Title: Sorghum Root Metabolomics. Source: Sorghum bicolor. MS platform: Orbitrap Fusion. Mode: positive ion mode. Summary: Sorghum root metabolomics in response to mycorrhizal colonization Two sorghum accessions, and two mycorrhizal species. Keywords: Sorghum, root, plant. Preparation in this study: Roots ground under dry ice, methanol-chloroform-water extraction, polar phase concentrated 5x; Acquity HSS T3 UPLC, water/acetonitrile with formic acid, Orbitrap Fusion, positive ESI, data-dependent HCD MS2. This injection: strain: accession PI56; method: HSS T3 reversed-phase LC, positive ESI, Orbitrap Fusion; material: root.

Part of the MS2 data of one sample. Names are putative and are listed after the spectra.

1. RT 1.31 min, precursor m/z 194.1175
135.0436:100[C8H7O2+ (loss of C3H9N)] 107.0487:20[C7H7O+ (loss of C4H9NO)] 118.9548:8 142.9776:7 82.9328:5 151.1881:5 100.0358:5
2. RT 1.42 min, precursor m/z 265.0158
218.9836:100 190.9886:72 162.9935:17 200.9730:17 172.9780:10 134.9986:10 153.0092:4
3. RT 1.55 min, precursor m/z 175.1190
130.0970:100[C5H12N3O+ (loss of CH3NO)] 116.0702:95[C5H10NO2+ from *CCCC(N)C(=O)O] 112.0864:30[C5H10N3+ (loss of CH5NO2)] 84.0804:11[C5H10N+ (loss of CH5N3O2)] 158.0918:10[C6H12N3O2+ (loss of NH3)] 97.0757:7[C5H9N2+ (loss of CH6N2O2)] 105.0028:6 98.0596:6[C5H8NO+ (loss of CH7N3O)] 88.0754:5[C4H10NO+ (loss of C2H5N3O)] 115.0860:4[C5H11N2O+ (loss of CH4N2O)] 175.1184:4[precursor]
4. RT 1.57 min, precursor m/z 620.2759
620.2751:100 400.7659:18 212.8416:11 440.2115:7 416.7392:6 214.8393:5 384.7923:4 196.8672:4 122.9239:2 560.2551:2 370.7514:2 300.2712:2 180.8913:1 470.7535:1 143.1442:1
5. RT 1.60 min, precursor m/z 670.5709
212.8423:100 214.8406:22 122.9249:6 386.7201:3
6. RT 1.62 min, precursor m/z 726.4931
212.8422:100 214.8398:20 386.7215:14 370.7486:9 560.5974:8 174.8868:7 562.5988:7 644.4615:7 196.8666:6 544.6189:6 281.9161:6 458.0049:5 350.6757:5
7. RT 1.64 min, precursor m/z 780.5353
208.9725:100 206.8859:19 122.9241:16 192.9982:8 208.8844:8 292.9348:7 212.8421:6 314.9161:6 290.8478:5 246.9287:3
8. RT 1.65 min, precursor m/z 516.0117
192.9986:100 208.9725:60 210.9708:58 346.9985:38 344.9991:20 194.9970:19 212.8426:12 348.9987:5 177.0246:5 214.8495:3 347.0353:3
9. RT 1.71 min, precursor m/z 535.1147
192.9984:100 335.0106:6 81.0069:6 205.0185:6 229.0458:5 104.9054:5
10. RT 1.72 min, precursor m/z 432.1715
90.0545:100[C3H8NO2+] 127.0385:26[C6H7O3+] 85.0279:14[C4H5O2+] 145.0491:8[C6H9O4+] 97.0279:7[C5H5O2+]
11. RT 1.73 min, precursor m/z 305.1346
186.0759:100[C8H12NO4+ from *C(CCN1CCC1C(=O)O)C(=O)O] 114.0545:59[C5H8NO2+ from *CN1CCC1C(=O)O] 142.0859:24[C7H12NO2+] 204.0869:16[C8H14NO5+ from *CCC(NCCC(O)C(=O)O)C(=O)O] 158.0808:13[C7H12NO3+] 160.0964:9[C7H14NO3+] 146.0812:7[C6H12NO3+] 169.0969:5[C8H13N2O2+] 140.0709:5[C7H10NO2+] 86.0594:4[C4H8NO+] 130.0498:4[C5H8NO3+] 241.1180:4[C11H17N2O4+ (loss of CH2O2 + H2O)] 128.0699:4[C6H10NO2+ from *CCN1CCC1C(=O)O] 112.0507:4
12. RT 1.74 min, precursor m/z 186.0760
186.0757:100[precursor] 114.0545:77[C5H8NO2+ (loss of C3H4O2)] 85.0280:70[C4H5O2+] 126.0545:61[C6H8NO2+ (loss of C2H4O2)] 84.0440:32[C4H6NO+] 109.0279:22[C6H5O2+ (loss of C2H7NO2)] 96.0438:20[C5H6NO+ (loss of C3H6O3)] 138.0546:19[C7H8NO2+ (loss of CH4O2)] 98.0596:18[C5H8NO+ (loss of C3H4O3)] 127.0387:15[C6H7O3+ (loss of C2H5NO)] 144.0649:14[C6H10NO3+ (loss of C2H2O)] 81.0331:14[C5H5O+] 97.0279:11[C5H5O2+ (loss of C3H7NO2)] 86.0598:11[C4H8NO+] 99.0438:7[C5H7O2+ (loss of C3H5NO2)]
13. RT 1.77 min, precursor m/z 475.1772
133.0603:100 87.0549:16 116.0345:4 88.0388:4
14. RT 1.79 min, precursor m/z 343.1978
229.1548:100[C11H21N2O3+] 326.1715:84 343.1983:66[precursor] 142.0861:40[C7H12NO2+] 254.1866:33 124.0755:26[C7H10NO+] 168.0894:23[C8H12N2O2+•] 211.1078:18[C10H15N2O3+] 267.0976:15 239.1029:14 284.1249:13 152.0705:13[C8H10NO2+] 170.0811:12[C8H12NO3+] 256.1288:9[C11H18N3O4+ (loss of C4H9NO)] 169.0971:8[C8H13N2O2+] 238.1205:7 228.1723:5 195.1125:5[C10H15N2O2+] 221.0932:4 195.0775:4 193.0968:3 87.0554:3
15. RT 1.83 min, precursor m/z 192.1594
98.0961:100[C6H12N+ (loss of C3H10O3)] 174.1488:31[C9H20NO2+ (loss of H2O)] 156.1382:19[C9H18NO+ (loss of 2 H2O)] 116.1066:17[C6H14NO+ (loss of C3H8O2)] 85.0280:13 114.0910:9[C6H12NO+ (loss of C3H10O2)] 81.0695:8[C6H9+] 96.0805:6[C6H10N+ (loss of C3H12O3)] 128.0703:4 192.1595:4[precursor] 138.1276:4[C9H16N+ (loss of 3 H2O)]
16. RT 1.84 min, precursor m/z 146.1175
84.0804:100[C5H10N+ (loss of C2H6O2)] 87.0436:75[C4H7O2+ (loss of C3H9N)] 101.0592:74[C5H9O2+ (loss of C2H7N)] 86.0596:68[C4H8NO+ (loss of C3H8O)] 83.0487:52[C5H7O+ (loss of C2H9NO)] 81.0330:26 82.0283:26 100.0388:19 82.0647:19[C5H8N+ (loss of C2H8O2)] 84.0441:15[C4H6NO+ (loss of C3H10O)] 86.0960:14[C5H12N+ (loss of C2H4O2)] 110.0596:14 146.1173:12[precursor] 128.1063:12[C7H14NO+ (loss of H2O)] 128.0490:11 104.0702:10[C4H10NO2+ (loss of C3H6)] 100.1115:10[C6H14N+ (loss of CH2O2)] 85.0282:9 80.0493:8[C5H6N+ (loss of C2H10O2)] 100.0210:8 111.0547:7 111.0436:7 100.0752:7[C5H10NO+ (loss of C2H6O)] 129.9106:6 111.1455:6 128.0345:6
17. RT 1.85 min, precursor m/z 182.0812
123.0436:100[C7H7O2+ (loss of C2H5NO)] 119.0487:98[C8H7O+ (loss of CH5NO2)] 91.0538:94[C7H7+ benzyl/tropylium] 136.0753:92[C8H10NO+ tyrosine immonium] 95.0487:53[C6H7O+ from *c1ccc(O)cc1] 147.0437:12[C9H7O2+ (loss of H2O + NH3)] 118.0647:6[C8H8N+ (loss of CH2O2 + H2O)] 107.0487:5 109.0644:4 103.0538:4[C8H7+ (loss of CH5NO3)]
18. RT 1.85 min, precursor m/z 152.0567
152.0567:100[precursor] 110.0346:66[C4H4N3O+ (loss of CH2N2)] 135.0301:63[C5H3N4O+ (loss of NH3)] 128.0453:46 108.0805:15 134.0461:10[C5H4N5+ (loss of H2O)] 109.0506:9[C4H5N4+ (loss of HNCO)] 107.0349:5 82.0397:5 136.0143:4 80.0242:3 134.0593:2 124.0757:2 134.0965:2 93.0569:2

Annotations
1 (194.1175): Composition C11H16NO2+; not identified further. Estimated probability 0.99.
2 (265.0158): Unassigned.
3 (175.1190): C6H14N4O2, seen as [M+H]+; assigned to Arginine, NC(N)=NCCCC(N)C(=O)O. Class: Carboxylic acids and derivatives. Estimated probability 0.91.
Chance of each structure for C6H14N4O2 [M+H]+: Arginine, NC(N)=NCCCC(N)C(=O)O (91%); not listed (9%)
4 (620.2759): Not annotated.
5 (670.5709): Unassigned.
6 (726.4931): Unknown.
7 (780.5353): No annotation.
8 (516.0117): Unknown.
9 (535.1147): Unknown.
10 (432.1715): Best ion formula, uncertain: C15H30NO13+. Another ion of the same compound would help confirm this.
11 (305.1346): Level 2: Deoxymugineic acid (DMA) | C12H20N2O7 | [M+H]+ | O=C(O)C(O)CCNC(CCN1CCC1C(=O)O)C(=O)O
12 (186.0760): Composition C8H12NO4+; not identified further. Estimated probability 1.00.
13 (475.1772): Not annotated.
14 (343.1978): Composition C15H27N4O5+; not identified further.
15 (192.1594): Formula C9H21NO3, ion [M+H]+. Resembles Triisopropanolamine (CC(O)CN(CC(C)O)CC(C)O) but not peak for peak; possibly an isomer.
16 (146.1175): Composition C7H16NO2+; not identified further. Estimated probability 1.00.
17 (182.0812): [M+H]+ of Tyrosine (C9H11NO3); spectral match. c1cc(O)ccc1CC(N)C(=O)O
18 (152.0567): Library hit: guanine; C5H5N5O; [M+H]+; N=c1nc(O)c2nc[nH]c2[nH]1.
